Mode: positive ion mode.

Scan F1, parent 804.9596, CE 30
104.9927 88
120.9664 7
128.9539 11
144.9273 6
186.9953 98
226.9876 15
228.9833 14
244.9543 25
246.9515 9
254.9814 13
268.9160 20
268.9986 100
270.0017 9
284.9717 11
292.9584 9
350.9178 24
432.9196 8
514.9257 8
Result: Unknown. RT = 1.1 min

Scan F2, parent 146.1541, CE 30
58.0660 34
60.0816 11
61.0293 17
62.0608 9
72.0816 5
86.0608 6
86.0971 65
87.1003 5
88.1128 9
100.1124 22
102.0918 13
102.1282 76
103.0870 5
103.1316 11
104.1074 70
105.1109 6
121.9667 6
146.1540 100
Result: Ion formula C8H20NO+; adduct and structure open. (p = 0.93). RT = 0.6 min.
Fragment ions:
  m/z 146.1540 C8H20NO+ (precursor)
  m/z 104.1074 C5H14NO+ (loss of C3H6)
  m/z 102.1282 C6H16N+ (loss of C2H4O)
  m/z 102.0918 C5H12NO+ (loss of C3H8)
  m/z 100.1124 C6H14N+ (loss of C2H6O)
  m/z 88.1128 C5H14N+ (loss of C3H6O)
  m/z 86.0971 C5H12N+ (loss of C3H8O)
  m/z 72.0816 C4H10N+ (loss of C4H10O)
  m/z 62.0608 C2H8NO+ (loss of C6H12)
  m/z 60.0816 C3H10N+ (loss of C5H10O)
  m/z 58.0660 C3H8N+ (loss of C5H12O)

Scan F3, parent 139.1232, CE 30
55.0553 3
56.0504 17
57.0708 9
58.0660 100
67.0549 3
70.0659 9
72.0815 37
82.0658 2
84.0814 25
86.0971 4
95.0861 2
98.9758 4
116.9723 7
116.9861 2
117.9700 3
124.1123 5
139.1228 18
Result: Ion formula C8H15N2+; adduct and structure open. (p = 1.00). RT = 0.4 min.
Fragment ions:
  m/z 139.1228 C8H15N2+ (precursor)
  m/z 86.0971 C5H12N+ (loss of C3H3N)
  m/z 84.0814 C5H10N+ (loss of C3H5N)
  m/z 72.0815 C4H10N+ (loss of C4H5N)
  m/z 70.0659 C4H8N+ (loss of C4H7N)
  m/z 58.0660 C3H8N+ (loss of C5H7N)
  m/z 57.0708 C4H9+ (loss of C4H6N2)
  m/z 56.0504 C3H6N+ (loss of C5H9N)

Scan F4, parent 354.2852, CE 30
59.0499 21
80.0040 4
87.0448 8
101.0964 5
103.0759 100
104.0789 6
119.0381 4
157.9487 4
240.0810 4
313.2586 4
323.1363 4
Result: Likely formula C17H36O6 ([M+NH4]+, ion C17H40NO6+). (p = 0.91). RT = 0.8 min.
Fragment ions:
  m/z 103.0759 C5H11O2+
  m/z 101.0964 C6H13O+
  m/z 87.0448 C4H7O2+
  m/z 59.0499 C3H7O+
Chance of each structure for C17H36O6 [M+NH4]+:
  0.40 CCCCOCCOCCOCOCCOCCOCCCC
  0.60 not listed

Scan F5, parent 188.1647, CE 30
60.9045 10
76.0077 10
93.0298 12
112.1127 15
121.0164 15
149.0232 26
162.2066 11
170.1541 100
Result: Ion formula C10H22NO2+; adduct and structure open. (p = 0.99). RT = 0.5 min.
Fragment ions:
  m/z 170.1541 C10H20NO+ (loss of H2O)
  m/z 112.1127 C7H14N+ (loss of C3H8O2)

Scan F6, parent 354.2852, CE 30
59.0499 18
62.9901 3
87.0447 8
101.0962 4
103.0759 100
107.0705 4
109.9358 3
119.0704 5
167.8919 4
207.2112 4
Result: Likely formula C17H36O6 ([M+NH4]+, ion C17H40NO6+). (p = 0.93). RT = 0.6 min.
Fragment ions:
  m/z 119.0704 C5H11O3+
  m/z 103.0759 C5H11O2+
  m/z 101.0962 C6H13O+
  m/z 87.0447 C4H7O2+
  m/z 59.0499 C3H7O+
Chance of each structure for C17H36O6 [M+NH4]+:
  0.40 CCCCOCCOCCOCOCCOCCOCCCC
  0.60 not listed

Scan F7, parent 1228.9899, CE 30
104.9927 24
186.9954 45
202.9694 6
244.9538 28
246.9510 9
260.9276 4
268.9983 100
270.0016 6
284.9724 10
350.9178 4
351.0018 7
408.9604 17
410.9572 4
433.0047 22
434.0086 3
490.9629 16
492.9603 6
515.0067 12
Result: No annotation. RT = 1.0 min

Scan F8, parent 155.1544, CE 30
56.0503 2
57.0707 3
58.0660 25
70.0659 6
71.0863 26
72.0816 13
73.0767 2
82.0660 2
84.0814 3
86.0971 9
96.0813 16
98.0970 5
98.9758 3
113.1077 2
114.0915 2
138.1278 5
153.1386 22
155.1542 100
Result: Ion formula C9H19N2+; adduct and structure open. (p = 0.98). RT = 0.6 min.
Fragment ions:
  m/z 155.1542 C9H19N2+ (precursor)
  m/z 138.1278 C9H16N+ (loss of NH3)
  m/z 113.1077 C6H13N2+ (loss of C3H6)
  m/z 98.0970 C6H12N+ (loss of C3H7N)
  m/z 96.0813 C6H10N+ (loss of C3H9N)
  m/z 86.0971 C5H12N+ (loss of C4H7N)
  m/z 84.0814 C5H10N+ (loss of C4H9N)
  m/z 82.0660 C5H8N+ (loss of C4H11N)
  m/z 73.0767 C3H9N2+ (loss of C6H10)
  m/z 72.0816 C4H10N+ (loss of C5H9N)
  m/z 71.0863 C5H11+ (loss of C4H8N2)
  m/z 70.0659 C4H8N+ (loss of C5H11N)
  m/z 58.0660 C3H8N+ (loss of C6H11N)
  m/z 57.0707 C4H9+ (loss of C5H10N2)
  m/z 56.0503 C3H6N+ (loss of C6H13N)

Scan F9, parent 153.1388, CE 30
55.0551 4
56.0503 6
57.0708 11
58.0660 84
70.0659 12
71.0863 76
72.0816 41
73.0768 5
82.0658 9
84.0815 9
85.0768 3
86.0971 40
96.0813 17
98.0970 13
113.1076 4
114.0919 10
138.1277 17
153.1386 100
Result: Ion formula C9H17N2+; adduct and structure open. (p = 0.99). RT = 0.3 min.
Fragment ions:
  m/z 153.1386 C9H17N2+ (precursor)
  m/z 113.1076 C6H13N2+ (loss of C3H4)
  m/z 98.0970 C6H12N+ (loss of C3H5N)
  m/z 96.0813 C6H10N+ (loss of C3H7N)
  m/z 86.0971 C5H12N+ (loss of C4H5N)
  m/z 84.0815 C5H10N+ (loss of C4H7N)
  m/z 82.0658 C5H8N+ (loss of C4H9N)
  m/z 73.0768 C3H9N2+ (loss of C6H8)
  m/z 72.0816 C4H10N+ (loss of C5H7N)
  m/z 71.0863 C5H11+ (loss of C4H6N2)
  m/z 70.0659 C4H8N+ (loss of C5H9N)
  m/z 58.0660 C3H8N+ (loss of C6H9N)
  m/z 57.0708 C4H9+ (loss of C5H8N2)
  m/z 56.0503 C3H6N+ (loss of C6H11N)
  m/z 55.0551 C4H7+ (loss of C5H10N2)

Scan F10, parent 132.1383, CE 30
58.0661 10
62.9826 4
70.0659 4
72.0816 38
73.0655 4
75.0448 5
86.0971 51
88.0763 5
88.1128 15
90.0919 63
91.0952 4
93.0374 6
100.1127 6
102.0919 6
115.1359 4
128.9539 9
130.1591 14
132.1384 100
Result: Ion formula C7H18NO+; adduct and structure open. Class: Organonitrogen compounds. (p = 0.99). RT = 1.1 min.
Fragment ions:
  m/z 132.1384 C7H18NO+ (precursor)
  m/z 102.0919 C5H12NO+ (loss of C2H6)
  m/z 100.1127 C6H14N+ (loss of CH4O)
  m/z 90.0919 C4H12NO+ (loss of C3H6)
  m/z 88.1128 C5H14N+ (loss of C2H4O)
  m/z 88.0763 C4H10NO+ (loss of C3H8)
  m/z 86.0971 C5H12N+ (loss of C2H6O)
  m/z 73.0655 C4H9O+ (loss of C3H9N)
  m/z 72.0816 C4H10N+ (loss of C3H8O)
  m/z 70.0659 C4H8N+ (loss of C3H10O)
  m/z 58.0661 C3H8N+ (loss of C4H10O)
Chance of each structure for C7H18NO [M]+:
  0.16 hydroxy-methyl-dipropylazanium, CCC[N+](C)(O)CCC
  0.09 2-hydroxyethyl-dimethyl-propylazanium, CCC[N+](C)(C)CCO
  0.75 not listed

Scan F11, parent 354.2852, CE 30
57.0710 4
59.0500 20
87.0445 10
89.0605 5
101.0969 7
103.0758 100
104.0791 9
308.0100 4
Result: Likely formula C17H36O6 ([M+NH4]+, ion C17H40NO6+). (p = 0.93). RT = 0.2 min.
Fragment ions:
  m/z 103.0758 C5H11O2+
  m/z 101.0969 C6H13O+
  m/z 89.0605 C4H9O2+
  m/z 87.0445 C4H7O2+
  m/z 59.0500 C3H7O+
Chance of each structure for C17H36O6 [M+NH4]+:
  0.41 CCCCOCCOCCOCOCCOCCOCCCC
  0.59 not listed

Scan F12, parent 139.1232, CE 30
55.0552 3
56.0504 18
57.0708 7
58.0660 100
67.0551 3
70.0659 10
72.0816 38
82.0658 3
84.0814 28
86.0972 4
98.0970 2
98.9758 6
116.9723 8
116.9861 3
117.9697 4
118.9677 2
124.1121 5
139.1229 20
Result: Ion formula C8H15N2+; adduct and structure open. (p = 1.00). RT = 0.7 min.
Fragment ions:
  m/z 139.1229 C8H15N2+ (precursor)
  m/z 84.0814 C5H10N+ (loss of C3H5N)
  m/z 72.0816 C4H10N+ (loss of C4H5N)
  m/z 70.0659 C4H8N+ (loss of C4H7N)
  m/z 58.0660 C3H8N+ (loss of C5H7N)
  m/z 57.0708 C4H9+ (loss of C4H6N2)
  m/z 56.0504 C3H6N+ (loss of C5H9N)

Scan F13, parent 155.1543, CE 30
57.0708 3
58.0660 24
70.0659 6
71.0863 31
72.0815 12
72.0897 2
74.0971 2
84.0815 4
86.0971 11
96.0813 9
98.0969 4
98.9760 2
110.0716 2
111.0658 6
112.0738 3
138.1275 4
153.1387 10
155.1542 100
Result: Ion formula C9H19N2+; adduct and structure open. (p = 0.98). RT = 1.2 min.
Fragment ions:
  m/z 155.1542 C9H19N2+ (precursor)
  m/z 138.1275 C9H16N+ (loss of NH3)
  m/z 98.0969 C6H12N+ (loss of C3H7N)
  m/z 96.0813 C6H10N+ (loss of C3H9N)
  m/z 86.0971 C5H12N+ (loss of C4H7N)
  m/z 84.0815 C5H10N+ (loss of C4H9N)
  m/z 74.0971 C4H12N+ (loss of C5H7N)
  m/z 72.0815 C4H10N+ (loss of C5H9N)
  m/z 71.0863 C5H11+ (loss of C4H8N2)
  m/z 70.0659 C4H8N+ (loss of C5H11N)
  m/z 58.0660 C3H8N+ (loss of C6H11N)
  m/z 57.0708 C4H9+ (loss of C5H10N2)

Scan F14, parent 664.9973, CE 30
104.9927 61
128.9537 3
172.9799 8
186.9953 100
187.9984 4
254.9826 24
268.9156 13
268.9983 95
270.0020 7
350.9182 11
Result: No annotation. RT = 1.1 min

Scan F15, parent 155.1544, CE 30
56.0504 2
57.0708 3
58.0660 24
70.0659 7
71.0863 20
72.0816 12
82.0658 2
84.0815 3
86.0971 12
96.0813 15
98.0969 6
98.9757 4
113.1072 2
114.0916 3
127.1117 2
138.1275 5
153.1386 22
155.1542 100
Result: Ion formula C9H19N2+; adduct and structure open. (p = 0.98). RT = 0.4 min.
Fragment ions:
  m/z 155.1542 C9H19N2+ (precursor)
  m/z 138.1275 C9H16N+ (loss of NH3)
  m/z 113.1072 C6H13N2+ (loss of C3H6)
  m/z 98.0969 C6H12N+ (loss of C3H7N)
  m/z 96.0813 C6H10N+ (loss of C3H9N)
  m/z 86.0971 C5H12N+ (loss of C4H7N)
  m/z 84.0815 C5H10N+ (loss of C4H9N)
  m/z 82.0658 C5H8N+ (loss of C4H11N)
  m/z 72.0816 C4H10N+ (loss of C5H9N)
  m/z 71.0863 C5H11+ (loss of C4H8N2)
  m/z 70.0659 C4H8N+ (loss of C5H11N)
  m/z 58.0660 C3H8N+ (loss of C6H11N)
  m/z 57.0708 C4H9+ (loss of C5H10N2)
  m/z 56.0504 C3H6N+ (loss of C6H13N)

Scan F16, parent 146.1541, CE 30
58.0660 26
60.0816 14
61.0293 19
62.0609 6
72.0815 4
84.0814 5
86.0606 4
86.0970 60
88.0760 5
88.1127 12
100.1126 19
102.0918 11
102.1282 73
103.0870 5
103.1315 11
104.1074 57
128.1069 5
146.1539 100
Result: Ion formula C8H20NO+; adduct and structure open. (p = 0.93). RT = 0.3 min.
Fragment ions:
  m/z 146.1539 C8H20NO+ (precursor)
  m/z 104.1074 C5H14NO+ (loss of C3H6)
  m/z 102.1282 C6H16N+ (loss of C2H4O)
  m/z 102.0918 C5H12NO+ (loss of C3H8)
  m/z 100.1126 C6H14N+ (loss of C2H6O)
  m/z 88.1127 C5H14N+ (loss of C3H6O)
  m/z 88.0760 C4H10NO+ (loss of C4H10)
  m/z 86.0970 C5H12N+ (loss of C3H8O)
  m/z 84.0814 C5H10N+ (loss of C3H10O)
  m/z 72.0815 C4H10N+ (loss of C4H10O)
  m/z 62.0609 C2H8NO+ (loss of C6H12)
  m/z 60.0816 C3H10N+ (loss of C5H10O)
  m/z 58.0660 C3H8N+ (loss of C5H12O)

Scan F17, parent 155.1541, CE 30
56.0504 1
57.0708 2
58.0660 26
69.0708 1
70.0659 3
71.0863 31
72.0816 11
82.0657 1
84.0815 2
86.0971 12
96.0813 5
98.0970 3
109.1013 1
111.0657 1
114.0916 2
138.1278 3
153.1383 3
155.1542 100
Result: Ion formula C9H19N2+; adduct and structure open. (p = 0.98). RT = 1.0 min.
Fragment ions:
  m/z 155.1542 C9H19N2+ (precursor)
  m/z 138.1278 C9H16N+ (loss of NH3)
  m/z 98.0970 C6H12N+ (loss of C3H7N)
  m/z 96.0813 C6H10N+ (loss of C3H9N)
  m/z 86.0971 C5H12N+ (loss of C4H7N)
  m/z 84.0815 C5H10N+ (loss of C4H9N)
  m/z 82.0657 C5H8N+ (loss of C4H11N)
  m/z 72.0816 C4H10N+ (loss of C5H9N)
  m/z 71.0863 C5H11+ (loss of C4H8N2)
  m/z 70.0659 C4H8N+ (loss of C5H11N)
  m/z 69.0708 C5H9+ (loss of C4H10N2)
  m/z 58.0660 C3H8N+ (loss of C6H11N)
  m/z 57.0708 C4H9+ (loss of C5H10N2)
  m/z 56.0504 C3H6N+ (loss of C6H13N)

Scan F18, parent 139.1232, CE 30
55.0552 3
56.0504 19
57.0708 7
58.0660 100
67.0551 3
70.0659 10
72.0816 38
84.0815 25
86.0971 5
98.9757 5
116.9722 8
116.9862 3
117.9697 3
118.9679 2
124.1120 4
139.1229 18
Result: Ion formula C8H15N2+; adduct and structure open. (p = 1.00). RT = 0.5 min.
Fragment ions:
  m/z 139.1229 C8H15N2+ (precursor)
  m/z 86.0971 C5H12N+ (loss of C3H3N)
  m/z 84.0815 C5H10N+ (loss of C3H5N)
  m/z 72.0816 C4H10N+ (loss of C4H5N)
  m/z 70.0659 C4H8N+ (loss of C4H7N)
  m/z 58.0660 C3H8N+ (loss of C5H7N)
  m/z 57.0708 C4H9+ (loss of C4H6N2)
  m/z 56.0504 C3H6N+ (loss of C5H9N)

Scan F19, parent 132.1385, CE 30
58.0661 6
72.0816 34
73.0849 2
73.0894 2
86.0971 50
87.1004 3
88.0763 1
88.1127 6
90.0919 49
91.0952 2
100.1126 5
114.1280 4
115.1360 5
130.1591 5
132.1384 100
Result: Ion formula C7H18NO+; adduct and structure open. (p = 1.00). RT = 0.8 min.
Fragment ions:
  m/z 132.1384 C7H18NO+ (precursor)
  m/z 114.1280 C7H16N+ (loss of H2O)
  m/z 100.1126 C6H14N+ (loss of CH4O)
  m/z 90.0919 C4H12NO+ (loss of C3H6)
  m/z 88.1127 C5H14N+ (loss of C2H4O)
  m/z 86.0971 C5H12N+ (loss of C2H6O)
  m/z 72.0816 C4H10N+ (loss of C3H8O)
  m/z 58.0661 C3H8N+ (loss of C4H10O)

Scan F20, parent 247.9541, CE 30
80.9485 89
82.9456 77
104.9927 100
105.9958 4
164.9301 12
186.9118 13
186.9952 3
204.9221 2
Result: Unknown. RT = 1.0 min

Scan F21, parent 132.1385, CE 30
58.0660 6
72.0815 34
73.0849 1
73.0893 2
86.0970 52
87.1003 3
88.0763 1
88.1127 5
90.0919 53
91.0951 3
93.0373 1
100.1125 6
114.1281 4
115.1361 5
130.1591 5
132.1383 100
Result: Ion formula C7H18NO+; adduct and structure open. (p = 1.00). RT = 0.4 min.
Fragment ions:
  m/z 132.1383 C7H18NO+ (precursor)
  m/z 114.1281 C7H16N+ (loss of H2O)
  m/z 100.1125 C6H14N+ (loss of CH4O)
  m/z 90.0919 C4H12NO+ (loss of C3H6)
  m/z 88.1127 C5H14N+ (loss of C2H4O)
  m/z 86.0970 C5H12N+ (loss of C2H6O)
  m/z 72.0815 C4H10N+ (loss of C3H8O)
  m/z 58.0660 C3H8N+ (loss of C4H10O)

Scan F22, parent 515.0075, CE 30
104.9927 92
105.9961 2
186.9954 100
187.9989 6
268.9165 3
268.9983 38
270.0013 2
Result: No confident match or formula. RT = 1.0 min

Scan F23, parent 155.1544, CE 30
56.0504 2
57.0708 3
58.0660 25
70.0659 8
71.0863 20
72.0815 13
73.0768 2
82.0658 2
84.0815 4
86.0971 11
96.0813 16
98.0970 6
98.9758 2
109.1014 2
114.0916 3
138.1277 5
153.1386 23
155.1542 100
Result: Ion formula C9H19N2+; adduct and structure open. (p = 0.98). RT = 0.2 min.
Fragment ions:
  m/z 155.1542 C9H19N2+ (precursor)
  m/z 138.1277 C9H16N+ (loss of NH3)
  m/z 109.1014 C8H13+ (loss of CH6N2)
  m/z 98.0970 C6H12N+ (loss of C3H7N)
  m/z 96.0813 C6H10N+ (loss of C3H9N)
  m/z 86.0971 C5H12N+ (loss of C4H7N)
  m/z 84.0815 C5H10N+ (loss of C4H9N)
  m/z 82.0658 C5H8N+ (loss of C4H11N)
  m/z 73.0768 C3H9N2+ (loss of C6H10)
  m/z 72.0815 C4H10N+ (loss of C5H9N)
  m/z 71.0863 C5H11+ (loss of C4H8N2)
  m/z 70.0659 C4H8N+ (loss of C5H11N)
  m/z 58.0660 C3H8N+ (loss of C6H11N)
  m/z 57.0708 C4H9+ (loss of C5H10N2)
  m/z 56.0504 C3H6N+ (loss of C6H13N)

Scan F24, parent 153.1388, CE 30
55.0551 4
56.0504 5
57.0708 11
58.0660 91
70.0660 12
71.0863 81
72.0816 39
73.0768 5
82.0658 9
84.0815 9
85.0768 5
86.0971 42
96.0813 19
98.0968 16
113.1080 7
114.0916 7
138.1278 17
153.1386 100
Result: Ion formula C9H17N2+; adduct and structure open. (p = 0.99). RT = 0.5 min.
Fragment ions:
  m/z 153.1386 C9H17N2+ (precursor)
  m/z 113.1080 C6H13N2+ (loss of C3H4)
  m/z 98.0968 C6H12N+ (loss of C3H5N)
  m/z 96.0813 C6H10N+ (loss of C3H7N)
  m/z 86.0971 C5H12N+ (loss of C4H5N)
  m/z 85.0768 C4H9N2+ (loss of C5H8)
  m/z 84.0815 C5H10N+ (loss of C4H7N)
  m/z 82.0658 C5H8N+ (loss of C4H9N)
  m/z 73.0768 C3H9N2+ (loss of C6H8)
  m/z 72.0816 C4H10N+ (loss of C5H7N)
  m/z 71.0863 C5H11+ (loss of C4H6N2)
  m/z 70.0660 C4H8N+ (loss of C5H9N)
  m/z 58.0660 C3H8N+ (loss of C6H9N)
  m/z 57.0708 C4H9+ (loss of C5H8N2)
  m/z 56.0504 C3H6N+ (loss of C6H11N)
  m/z 55.0551 C4H7+ (loss of C5H10N2)

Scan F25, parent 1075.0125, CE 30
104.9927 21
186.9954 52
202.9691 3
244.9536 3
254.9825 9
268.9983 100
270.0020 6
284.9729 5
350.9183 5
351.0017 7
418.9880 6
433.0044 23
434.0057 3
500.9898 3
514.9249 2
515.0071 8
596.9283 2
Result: Unassigned. RT = 1.1 min

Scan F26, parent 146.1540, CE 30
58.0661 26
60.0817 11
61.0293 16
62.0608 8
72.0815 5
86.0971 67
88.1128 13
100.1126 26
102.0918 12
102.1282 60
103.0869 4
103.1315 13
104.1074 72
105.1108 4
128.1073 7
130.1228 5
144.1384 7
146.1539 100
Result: Ion formula C8H20NO+; adduct and structure open. (p = 0.93). RT = 0.5 min.
Fragment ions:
  m/z 146.1539 C8H20NO+ (precursor)
  m/z 130.1228 C7H16NO+ (loss of CH4)
  m/z 104.1074 C5H14NO+ (loss of C3H6)
  m/z 102.1282 C6H16N+ (loss of C2H4O)
  m/z 102.0918 C5H12NO+ (loss of C3H8)
  m/z 100.1126 C6H14N+ (loss of C2H6O)
  m/z 88.1128 C5H14N+ (loss of C3H6O)
  m/z 86.0971 C5H12N+ (loss of C3H8O)
  m/z 72.0815 C4H10N+ (loss of C4H10O)
  m/z 62.0608 C2H8NO+ (loss of C6H12)
  m/z 60.0817 C3H10N+ (loss of C5H10O)
  m/z 58.0661 C3H8N+ (loss of C5H12O)

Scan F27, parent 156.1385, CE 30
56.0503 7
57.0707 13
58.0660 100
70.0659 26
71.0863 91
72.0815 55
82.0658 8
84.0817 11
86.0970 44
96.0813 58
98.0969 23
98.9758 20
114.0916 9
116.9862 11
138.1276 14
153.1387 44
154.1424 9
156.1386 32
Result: Likely formula C9H17NO ([M+H]+, ion C9H18NO+). (p = 0.93). RT = 0.5 min.
Fragment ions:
  m/z 156.1386 C9H18NO+ (precursor)
  m/z 138.1276 C9H16N+ (loss of H2O)
  m/z 114.0916 C6H12NO+ (loss of C3H6)
  m/z 98.0969 C6H12N+ (loss of C3H6O)
  m/z 96.0813 C6H10N+ (loss of C3H8O)
  m/z 86.0970 C5H12N+ (loss of C4H6O)
  m/z 84.0817 C5H10N+ (loss of C4H8O)
  m/z 82.0658 C5H8N+ (loss of C4H10O)
  m/z 72.0815 C4H10N+ (loss of C5H8O)
  m/z 71.0863 C5H11+ (loss of C4H7NO)
  m/z 70.0659 C4H8N+ (loss of C5H10O)
  m/z 58.0660 C3H8N+ (loss of C6H10O)
  m/z 57.0707 C4H9+ (loss of C5H9NO)
  m/z 56.0503 C3H6N+

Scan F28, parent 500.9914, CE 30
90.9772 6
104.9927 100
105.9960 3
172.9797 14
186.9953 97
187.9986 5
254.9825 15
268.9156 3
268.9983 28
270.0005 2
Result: No annotation. RT = 1.0 min

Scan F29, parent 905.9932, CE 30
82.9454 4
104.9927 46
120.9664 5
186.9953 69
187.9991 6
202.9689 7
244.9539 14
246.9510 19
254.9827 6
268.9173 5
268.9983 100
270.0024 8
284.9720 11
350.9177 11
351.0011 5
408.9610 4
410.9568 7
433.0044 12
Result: Unknown. RT = 1.1 min

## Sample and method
Organism: Homo sapiens
Instrument: Thermo Q Exactive Orbitrap
Run details: strain: mobilized peripheral blood CD34+ cells; material: cultured cells; group: mPB-CD34+; chromatography: Reversed phase; ACQUITY UPLC HSS T3 (150 x 2.1mm,1.8um)
Study: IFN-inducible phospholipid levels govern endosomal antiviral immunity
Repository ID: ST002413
